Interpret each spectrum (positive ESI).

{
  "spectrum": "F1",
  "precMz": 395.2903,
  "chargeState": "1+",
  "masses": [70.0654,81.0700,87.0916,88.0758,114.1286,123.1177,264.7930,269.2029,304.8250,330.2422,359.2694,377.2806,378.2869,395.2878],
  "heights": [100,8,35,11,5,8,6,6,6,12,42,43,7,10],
  "label": ["C4H8N+","C6H9+","C4H11N2+","C4H10NO+","C7H16N+","C9H15+","","","","C21H32NO2+ loss of CH7NO2","C22H35N2O2+ loss of 2 H2O","C22H37N2O3+ loss of H2O","","C22H39N2O4+ precursor"]
}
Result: Composition C22H39N2O4+; not identified further. Eluted at 4.5 min.

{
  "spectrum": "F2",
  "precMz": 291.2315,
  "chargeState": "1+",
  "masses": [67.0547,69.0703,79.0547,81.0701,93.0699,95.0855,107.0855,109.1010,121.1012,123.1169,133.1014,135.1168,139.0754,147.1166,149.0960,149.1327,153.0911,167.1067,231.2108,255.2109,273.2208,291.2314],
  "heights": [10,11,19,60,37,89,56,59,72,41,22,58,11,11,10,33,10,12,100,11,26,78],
  "label": ["C5H7+","C5H9+","C6H7+","C6H9+","C7H9+","C7H11+","C8H11+","C8H13+","C9H13+","C9H15+","C10H13+","C10H15+","C8H11O2+","C11H15+","C10H13O+","C11H17+","C9H13O2+","C10H15O2+","C17H27+ loss of C2H4O2","C19H27+ loss of 2 H2O","C19H29O+ loss of H2O","C19H31O2+ precursor"]
}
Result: Composition C19H31O2+; not identified further. Eluted at 4.9 min.
Possible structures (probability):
  CC12CCC3C(CCC4CCCCC43C)C1CC(=O)OC2 as [M+H]+ 0.24
  CC1(O)CCC2C(CCC3CCCCC32C)C1CCC(=O)O as [M+H-H2O]+ 0.03
  not listed 0.73

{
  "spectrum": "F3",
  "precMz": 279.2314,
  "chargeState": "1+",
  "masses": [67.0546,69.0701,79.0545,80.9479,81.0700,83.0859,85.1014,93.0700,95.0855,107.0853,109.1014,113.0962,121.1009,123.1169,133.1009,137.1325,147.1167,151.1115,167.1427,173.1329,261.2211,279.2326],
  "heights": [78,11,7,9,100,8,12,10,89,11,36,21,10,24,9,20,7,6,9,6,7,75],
  "label": ["C5H7+","C5H9+","C6H7+","","C6H9+","C6H11+","C6H13+","C7H9+","C7H11+","C8H11+","C8H13+","C7H13O+","C9H13+","C9H15+","C10H13+","C10H17+","C11H15+","C10H15O+","C11H19O+","","C18H29O+ loss of H2O","C18H31O2+ precursor"]
}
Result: Composition C18H31O2+; not identified further. Eluted at 4.5 min.

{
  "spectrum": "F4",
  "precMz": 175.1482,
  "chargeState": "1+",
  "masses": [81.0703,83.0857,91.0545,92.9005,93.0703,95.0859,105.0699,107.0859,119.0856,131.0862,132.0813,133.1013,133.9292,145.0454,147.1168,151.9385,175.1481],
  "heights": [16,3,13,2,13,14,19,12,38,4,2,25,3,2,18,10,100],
  "label": ["C6H9+ loss of C7H10","C6H11+ loss of C7H8","C7H7+ loss of C6H12","","C7H9+ loss of C6H10","C7H11+ loss of C6H8","C8H9+ loss of C5H10","C8H11+ loss of C5H8","C9H11+ loss of C4H8","C10H11+ loss of C3H8","","C10H13+ loss of C3H6","","","C11H15+ loss of C2H4","","C13H19+ precursor"]
}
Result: Composition C13H19+; not identified further. Eluted at 5.1 min.

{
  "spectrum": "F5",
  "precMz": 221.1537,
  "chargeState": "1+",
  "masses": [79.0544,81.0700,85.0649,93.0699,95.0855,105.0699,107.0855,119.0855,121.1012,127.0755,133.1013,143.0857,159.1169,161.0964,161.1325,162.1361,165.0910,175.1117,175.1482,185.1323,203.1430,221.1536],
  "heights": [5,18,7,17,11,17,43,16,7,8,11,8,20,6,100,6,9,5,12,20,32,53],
  "label": ["C6H7+","C6H9+","C5H9O+","C7H9+","C7H11+","C8H9+","C8H11+","C9H11+","C9H13+","C7H11O2+ loss of C7H10","C10H13+ loss of C4H8O2","C11H11+ loss of C3H10O2","C12H15+ loss of C2H6O2","C11H13O+ loss of C3H8O","C12H17+ loss of C2H4O2","","C10H13O2+ loss of C4H8","C12H15O+ loss of C2H6O","C13H19+ loss of CH2O2","C14H17+ loss of 2 H2O","C14H19O+ loss of H2O","C14H21O2+ precursor"]
}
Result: Composition C14H21O2+; not identified further. Eluted at 5.1 min.

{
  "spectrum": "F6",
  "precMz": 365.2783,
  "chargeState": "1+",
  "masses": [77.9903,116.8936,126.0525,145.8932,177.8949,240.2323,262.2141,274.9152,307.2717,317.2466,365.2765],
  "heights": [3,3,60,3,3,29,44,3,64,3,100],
  "label": ["","","C4H9NNaO2+","","","C15H30NO+","C15H29NNaO+","","C17H36N2NaO+ loss of C2H2O2","","C19H38N2NaO3+ precursor"]
}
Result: Lauramidopropyl betaine, CCCCCCCCCCCC(=O)NCCC[N+](C)(C)CC(=O)[O-] or a close isomer (C19H38N2O3, [M+Na]+). Likely class: Carboxylic acids and derivatives. Eluted at 4.9 min.
Possible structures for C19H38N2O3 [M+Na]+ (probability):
  Lauramidopropyl betaine, CCCCCCCCCCCC(=O)NCCC[N+](C)(C)CC(=O)[O-] 0.94
  not listed 0.06

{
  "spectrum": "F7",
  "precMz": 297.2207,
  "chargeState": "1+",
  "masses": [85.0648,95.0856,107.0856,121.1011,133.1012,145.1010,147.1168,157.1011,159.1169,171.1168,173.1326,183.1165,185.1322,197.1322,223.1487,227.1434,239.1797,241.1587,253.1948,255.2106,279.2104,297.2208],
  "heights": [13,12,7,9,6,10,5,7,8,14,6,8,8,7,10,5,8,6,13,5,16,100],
  "label": ["C5H9O+","C7H11+","C8H11+","C9H13+","C10H13+","C11H13+","C11H15+","C12H13+","C12H15+","C13H15+","C13H17+","C14H15+","C14H17+","C15H17+","C17H19+ loss of C4H10O","C16H19O+ loss of C5H10","C18H23+ loss of C3H6O","C17H21O+ loss of C4H8","C19H25+ loss of C2H4O","C19H27+ loss of C2H2O","C21H27+ loss of H2O","C21H29O+ precursor"]
}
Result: Composition C21H29O+; not identified further. Likely class: Steroids and steroid derivatives. Eluted at 4.8 min.

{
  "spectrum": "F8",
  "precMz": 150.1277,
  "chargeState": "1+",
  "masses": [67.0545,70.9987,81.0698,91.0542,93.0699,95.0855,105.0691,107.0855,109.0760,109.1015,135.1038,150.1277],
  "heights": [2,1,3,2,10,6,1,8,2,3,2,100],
  "label": ["C5H7+ loss of C5H9N","","C6H9+ loss of C4H7N","C7H7+ loss of C3H9N","C7H9+ loss of C3H7N","C7H11+ loss of C3H5N","C8H9+ loss of C2H7N","C8H11+ loss of C2H5N","","C8H13+ loss of C2H3N","C9H13N+•","C10H16N+ precursor"]
}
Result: Composition C10H16N+; not identified further. Eluted at 4.8 min.

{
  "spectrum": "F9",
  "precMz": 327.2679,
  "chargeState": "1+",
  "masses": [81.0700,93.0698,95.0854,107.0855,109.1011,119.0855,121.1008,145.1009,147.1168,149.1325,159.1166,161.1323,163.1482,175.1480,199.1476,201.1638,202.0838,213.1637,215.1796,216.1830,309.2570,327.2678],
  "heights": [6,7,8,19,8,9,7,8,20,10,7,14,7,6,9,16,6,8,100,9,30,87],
  "label": ["C6H9+","C7H9+","C7H11+","C8H11+","C8H13+","C9H11+","C9H13+","C11H13+","C11H15+","C11H17+","C12H15+","C12H17+","C12H19+","C13H19+","C15H19+","C15H21+","","C16H21+","C16H23+","","C23H33+ loss of H2O","C23H35O+ precursor"]
}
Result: Composition C23H35O+; not identified further. Likely class: Steroids and steroid derivatives. Eluted at 5.1 min.
Possible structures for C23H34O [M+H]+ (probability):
  C=C1C=CCC23CCC4C(CCC5CC(O)CCC54C)C2CCC13 0.07
  C#CC(C)C1CCC2C3CC=C4CC(O)CCC4(C)C3CCC12C 0.06
  CC1CC(O)CC2CCC3=C4CCC5CCCCC5C4=CCC3C12 0.03
  not listed 0.84

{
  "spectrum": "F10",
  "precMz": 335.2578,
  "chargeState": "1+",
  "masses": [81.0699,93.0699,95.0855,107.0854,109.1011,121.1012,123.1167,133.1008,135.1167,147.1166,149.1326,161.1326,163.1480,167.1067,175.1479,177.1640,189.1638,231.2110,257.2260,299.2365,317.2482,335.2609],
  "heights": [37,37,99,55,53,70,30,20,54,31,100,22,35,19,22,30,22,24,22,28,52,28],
  "label": ["C6H9+","C7H9+","C7H11+","C8H11+","C8H13+","C9H13+","C9H15+","C10H13+","C10H15+","C11H15+","C11H17+","C12H17+","C12H19+","C10H15O2+","C13H19+","C13H21+","C14H21+","C17H27+","C19H29+ loss of C2H6O3","C21H31O+ loss of 2 H2O","C21H33O2+ loss of H2O","C21H35O3+ precursor"]
}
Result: Composition C21H35O3+; not identified further. Eluted at 4.9 min.

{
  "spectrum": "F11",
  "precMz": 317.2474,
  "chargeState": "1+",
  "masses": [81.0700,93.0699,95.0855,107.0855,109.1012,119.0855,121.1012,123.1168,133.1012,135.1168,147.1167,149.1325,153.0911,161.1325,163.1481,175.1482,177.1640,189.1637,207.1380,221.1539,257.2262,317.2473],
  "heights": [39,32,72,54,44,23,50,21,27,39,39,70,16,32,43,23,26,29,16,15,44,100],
  "label": ["C6H9+","C7H9+","C7H11+","C8H11+","C8H13+","C9H11+","C9H13+","C9H15+","C10H13+","C10H15+","C11H15+","C11H17+","C9H13O2+","C12H17+","C12H19+","C13H19+","C13H21+","C14H21+","C13H19O2+","C14H21O2+ loss of C7H12","C19H29+ loss of C2H4O2","C21H33O2+ precursor"]
}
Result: Composition C21H33O2+; not identified further. Eluted at 4.9 min.

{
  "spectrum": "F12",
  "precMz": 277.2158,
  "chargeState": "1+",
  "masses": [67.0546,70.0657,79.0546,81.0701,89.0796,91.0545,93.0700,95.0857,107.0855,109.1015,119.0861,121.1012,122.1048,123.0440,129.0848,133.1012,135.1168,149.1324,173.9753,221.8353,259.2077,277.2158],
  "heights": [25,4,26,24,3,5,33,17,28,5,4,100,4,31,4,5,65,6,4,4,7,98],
  "label": ["C5H7+","","C6H7+","C6H9+","","C7H7+","C7H9+","C7H11+","C8H11+","C8H13+","C9H11+","C9H13+","","C7H7O2+","","C10H13+","C10H15+","C11H17+","","","","C18H29O2+ precursor"]
}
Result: Composition C18H29O2+; not identified further. Likely class: Fatty Acyls. Eluted at 5.0 min.

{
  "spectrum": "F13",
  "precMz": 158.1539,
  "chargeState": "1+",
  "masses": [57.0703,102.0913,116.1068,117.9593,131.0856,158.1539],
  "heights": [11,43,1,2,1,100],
  "label": ["C4H9+","C5H12NO+ loss of C4H8","","","","C9H20NO+ precursor"]
}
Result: C9H20NO+; most likely C9H19NO as [M+H]+. No structure assigned. Eluted at 4.6 min.

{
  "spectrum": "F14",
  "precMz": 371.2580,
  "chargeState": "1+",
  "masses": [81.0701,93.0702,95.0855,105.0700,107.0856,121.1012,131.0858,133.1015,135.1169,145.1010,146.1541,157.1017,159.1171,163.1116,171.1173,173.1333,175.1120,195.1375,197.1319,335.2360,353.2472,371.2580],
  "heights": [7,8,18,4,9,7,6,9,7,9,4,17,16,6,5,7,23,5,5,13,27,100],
  "label": ["C6H9+","C7H9+","C7H11+","C8H9+","C8H11+","C9H13+","C10H11+","C10H13+","C10H15+","C11H13+","","C12H13+","C12H15+","C11H15O+","C13H15+","C13H17+","C12H15O+","C12H19O2+","C15H17+","C24H31O+ loss of 2 H2O","C24H33O2+ loss of H2O","C24H35O3+ precursor"]
}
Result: Composition C24H35O3+; not identified further. Likely class: Steroids and steroid derivatives. Eluted at 4.9 min.
Possible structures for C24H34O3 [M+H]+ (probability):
  CC(CCC(=O)O)C1CCC2C3C(=O)C=C4C=CCCC4(C)C3CCC12C (in silico) 0.05
  3-Oxo-5beta-chola-7,9(11)-dien-24-oic Acid, CC(CCC(=O)O)C1CCC2C3=CCC4CC(=O)CCC4(C)C3=CCC21C 0.05
  not listed 0.90

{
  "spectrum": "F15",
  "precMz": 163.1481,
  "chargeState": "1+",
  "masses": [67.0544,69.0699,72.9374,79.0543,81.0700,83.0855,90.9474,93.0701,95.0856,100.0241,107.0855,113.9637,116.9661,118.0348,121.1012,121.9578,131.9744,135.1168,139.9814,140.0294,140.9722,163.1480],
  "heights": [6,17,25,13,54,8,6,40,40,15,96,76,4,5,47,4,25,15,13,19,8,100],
  "label": ["C5H7+ loss of C7H12","C5H9+ loss of C7H10","","C6H7+ loss of C6H12","C6H9+ loss of C6H10","C6H11+ loss of C6H8","","C7H9+ loss of C5H10","C7H11+ loss of C5H8","","C8H11+ loss of C4H8","","","","C9H13+ loss of C3H6","","","C10H15+ loss of C2H4","","","","C12H19+ precursor"]
}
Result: Composition C12H19+; not identified further. Eluted at 4.9 min.

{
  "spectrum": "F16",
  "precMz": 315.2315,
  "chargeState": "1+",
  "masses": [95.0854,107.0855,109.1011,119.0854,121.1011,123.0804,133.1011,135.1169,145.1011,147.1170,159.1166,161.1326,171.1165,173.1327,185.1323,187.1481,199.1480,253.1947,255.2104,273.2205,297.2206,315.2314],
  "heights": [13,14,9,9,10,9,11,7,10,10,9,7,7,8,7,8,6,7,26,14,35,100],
  "label": ["C7H11+","C8H11+","C8H13+","C9H11+","C9H13+","C8H11O+","C10H13+","C10H15+","C11H13+","C11H15+","C12H15+","C12H17+","C13H15+","C13H17+","C14H17+","C14H19+","C15H19+","C19H25+ loss of C2H6O2","C19H27+ loss of C2H4O2","C19H29O+ loss of C2H2O","C21H29O+ loss of H2O","C21H31O2+ precursor"]
}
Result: Composition C21H31O2+; not identified further. Likely class: Steroids and steroid derivatives. Eluted at 4.8 min.

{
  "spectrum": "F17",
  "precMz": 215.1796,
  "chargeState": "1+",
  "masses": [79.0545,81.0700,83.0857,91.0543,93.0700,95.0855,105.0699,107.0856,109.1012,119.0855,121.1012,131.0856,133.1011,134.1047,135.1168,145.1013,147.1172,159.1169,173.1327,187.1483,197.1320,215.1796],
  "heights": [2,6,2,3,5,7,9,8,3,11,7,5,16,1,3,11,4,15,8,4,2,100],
  "label": ["C6H7+","C6H9+","C6H11+","C7H7+","C7H9+","C7H11+","C8H9+","C8H11+","C8H13+","C9H11+ loss of C7H12","C9H13+ loss of C7H10","C10H11+ loss of C6H12","C10H13+ loss of C6H10","","C10H15+ loss of C6H8","C11H13+ loss of C5H10","C11H15+ loss of C5H8","C12H15+ loss of C4H8","C13H17+ loss of C3H6","C14H19+ loss of C2H4","","C16H23+ precursor"]
}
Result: Composition C16H23+; not identified further. Eluted at 5.1 min.

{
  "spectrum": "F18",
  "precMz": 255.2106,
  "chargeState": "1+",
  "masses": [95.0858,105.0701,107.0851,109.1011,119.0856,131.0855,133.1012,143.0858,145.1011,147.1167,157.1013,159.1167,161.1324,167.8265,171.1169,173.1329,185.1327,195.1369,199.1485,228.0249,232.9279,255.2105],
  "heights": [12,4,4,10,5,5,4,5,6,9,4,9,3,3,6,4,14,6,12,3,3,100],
  "label": ["C7H11+","C8H9+","C8H11+","C8H13+","C9H11+","C10H11+","C10H13+","C11H11+","C11H13+","C11H15+","C12H13+ loss of C7H14","C12H15+ loss of C7H12","C12H17+ loss of C7H10","","C13H15+ loss of C6H12","C13H17+ loss of C6H10","C14H17+ loss of C5H10","","C15H19+ loss of C4H8","","","C19H27+ precursor"]
}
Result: Composition C19H27+; not identified further. Eluted at 4.9 min.

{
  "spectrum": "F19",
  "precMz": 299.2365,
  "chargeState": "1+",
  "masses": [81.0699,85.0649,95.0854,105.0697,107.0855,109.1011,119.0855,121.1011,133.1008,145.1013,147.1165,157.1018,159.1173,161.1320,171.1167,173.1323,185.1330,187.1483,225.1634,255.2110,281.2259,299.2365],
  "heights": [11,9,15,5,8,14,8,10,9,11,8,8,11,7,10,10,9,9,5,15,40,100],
  "label": ["C6H9+","C5H9O+","C7H11+","C8H9+","C8H11+","C8H13+","C9H11+","C9H13+","C10H13+","C11H13+","C11H15+","C12H13+","C12H15+","C12H17+","C13H15+","C13H17+","C14H17+","C14H19+","C17H21+ loss of C4H10O","C19H27+ loss of C2H4O","C21H29+ loss of H2O","C21H31O+ precursor"]
}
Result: Composition C21H31O+; not identified further. Likely class: Steroids and steroid derivatives. Eluted at 4.9 min.

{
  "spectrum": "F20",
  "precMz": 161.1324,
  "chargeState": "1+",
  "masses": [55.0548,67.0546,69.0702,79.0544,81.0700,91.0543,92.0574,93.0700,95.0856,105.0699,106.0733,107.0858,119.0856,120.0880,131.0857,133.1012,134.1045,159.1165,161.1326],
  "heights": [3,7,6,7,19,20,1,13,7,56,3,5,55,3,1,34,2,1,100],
  "label": ["C4H7+","C5H7+ loss of C7H10","C5H9+ loss of C7H8","C6H7+ loss of C6H10","C6H9+ loss of C6H8","C7H7+ loss of C5H10","","C7H9+ loss of C5H8","C7H11+ loss of C5H6","C8H9+ loss of C4H8","","C8H11+ loss of C4H6","C9H11+ loss of C3H6","","","C10H13+ loss of C2H4","","","C12H17+ precursor"]
}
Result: Composition C12H17+; not identified further. Eluted at 5.1 min.

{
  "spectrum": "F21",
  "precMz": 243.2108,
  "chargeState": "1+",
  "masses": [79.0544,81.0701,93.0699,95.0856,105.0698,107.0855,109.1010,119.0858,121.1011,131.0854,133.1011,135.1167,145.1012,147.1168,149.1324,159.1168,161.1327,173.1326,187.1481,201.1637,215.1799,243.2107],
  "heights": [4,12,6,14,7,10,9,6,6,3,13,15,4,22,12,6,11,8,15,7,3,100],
  "label": ["C6H7+","C6H9+","C7H9+","C7H11+","C8H9+","C8H11+","C8H13+","C9H11+","C9H13+","C10H11+","C10H13+","C10H15+","C11H13+ loss of C7H14","C11H15+ loss of C7H12","C11H17+ loss of C7H10","C12H15+ loss of C6H12","C12H17+ loss of C6H10","C13H17+ loss of C5H10","C14H19+ loss of C4H8","C15H21+ loss of C3H6","C16H23+ loss of C2H4","C18H27+ precursor"]
}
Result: Composition C18H27+; not identified further. Eluted at 5.1 min.

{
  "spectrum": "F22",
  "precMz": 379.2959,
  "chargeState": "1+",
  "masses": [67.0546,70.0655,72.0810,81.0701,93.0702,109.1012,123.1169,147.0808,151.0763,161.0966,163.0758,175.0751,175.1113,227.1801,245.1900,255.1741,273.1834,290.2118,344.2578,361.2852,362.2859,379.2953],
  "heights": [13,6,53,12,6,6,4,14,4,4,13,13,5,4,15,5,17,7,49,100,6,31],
  "label": ["C5H7+","C4H8N+","C4H10N+","C6H9+","C7H9+","C8H13+","C9H15+","C10H11O+","","C11H13O+","C10H11O2+","C11H11O2+","C12H15O+","","C17H25O+","","","C18H28NO2+ loss of C4H11NO","C22H34NO2+ loss of H2O + NH3","C22H37N2O2+ loss of H2O","","C22H39N2O3+ precursor"]
}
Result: C22H39N2O3+; most likely C22H38N2O3 as [M+H]+. No structure assigned. Eluted at 4.6 min.

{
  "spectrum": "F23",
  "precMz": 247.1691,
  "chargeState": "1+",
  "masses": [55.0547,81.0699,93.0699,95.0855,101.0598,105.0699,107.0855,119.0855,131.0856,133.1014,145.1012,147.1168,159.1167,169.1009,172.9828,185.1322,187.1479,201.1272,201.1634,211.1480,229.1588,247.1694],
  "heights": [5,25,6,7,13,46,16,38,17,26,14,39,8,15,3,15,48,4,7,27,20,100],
  "label": ["C4H7+","C6H9+","C7H9+","C7H11+","C5H9O2+","C8H9+","C8H11+","C9H11+","C10H11+","C10H13+","C11H13+","C11H15+","C12H15+ loss of C4H8O2","C13H13+ loss of C3H10O2","","C14H17+ loss of C2H6O2","C14H19+ loss of C2H4O2","C14H17O+ loss of C2H6O","C15H21+ loss of CH2O2","C16H19+ loss of 2 H2O","C16H21O+ loss of H2O","C16H23O2+ precursor"]
}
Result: Composition C16H23O2+; not identified further. Eluted at 5.1 min.

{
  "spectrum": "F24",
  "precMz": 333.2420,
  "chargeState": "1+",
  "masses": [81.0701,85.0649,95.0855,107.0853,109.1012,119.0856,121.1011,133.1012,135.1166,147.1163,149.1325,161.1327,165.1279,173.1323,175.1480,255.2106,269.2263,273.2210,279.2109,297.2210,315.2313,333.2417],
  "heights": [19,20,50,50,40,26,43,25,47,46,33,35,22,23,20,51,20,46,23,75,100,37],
  "label": ["C6H9+","C5H9O+","C7H11+","C8H11+","C8H13+","C9H11+","C9H13+","C10H13+","C10H15+","C11H15+","C11H17+","C12H17+","C11H17O+","C13H17+","C13H19+","C19H27+ loss of C2H6O3","C20H29+ loss of CH2O2 + H2O","C19H29O+ loss of C2H4O2","C21H27+ loss of 3 H2O","C21H29O+ loss of 2 H2O","C21H31O2+ loss of H2O","C21H33O3+ precursor"]
}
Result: C21H33O3+; most likely C21H32O3 as [M+H]+. No structure assigned. Eluted at 4.8 min.
Possible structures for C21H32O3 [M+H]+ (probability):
  Alfaxalone, CC(=O)C1CCC2C3CCC4CC(O)CCC4(C)C3C(=O)CC12C 0.24
  CC(=O)C1CCC2C3CCC4CCC(O)CC4(C)C3C(=O)CC12C 0.06
  CC(=O)C1CCC2C3CCC4CCCC(O)C4(C)C3C(=O)CC12C 0.05
  CC(=O)C1CCC2C3CCC4CC(O)C(=O)CC4(C)C3CCC12C 0.05
  CC(=O)C1CCC2(C)C(CCC3C4CCC(=O)OC4(C)CCC32)C1 (in silico) 0.03
  not listed 0.57

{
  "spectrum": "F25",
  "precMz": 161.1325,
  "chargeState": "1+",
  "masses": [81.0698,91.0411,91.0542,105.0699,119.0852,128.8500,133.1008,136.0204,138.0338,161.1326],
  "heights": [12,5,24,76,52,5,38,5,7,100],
  "label": ["C6H9+ loss of C6H8","","C7H7+ loss of C5H10","C8H9+ loss of C4H8","C9H11+ loss of C3H6","","C10H13+ loss of C2H4","","","C12H17+ precursor"]
}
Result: Composition C12H17+; not identified further. Eluted at 4.6 min.

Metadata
Species: Rattus
Acquired on: Q Exactive
Preparation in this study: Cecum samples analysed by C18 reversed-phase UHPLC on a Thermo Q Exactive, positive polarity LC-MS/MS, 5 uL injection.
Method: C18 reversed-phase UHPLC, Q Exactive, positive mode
Material: cecum
Title: SEED - Rat Cecum
Tags: SEED, CMI, rat, cecum
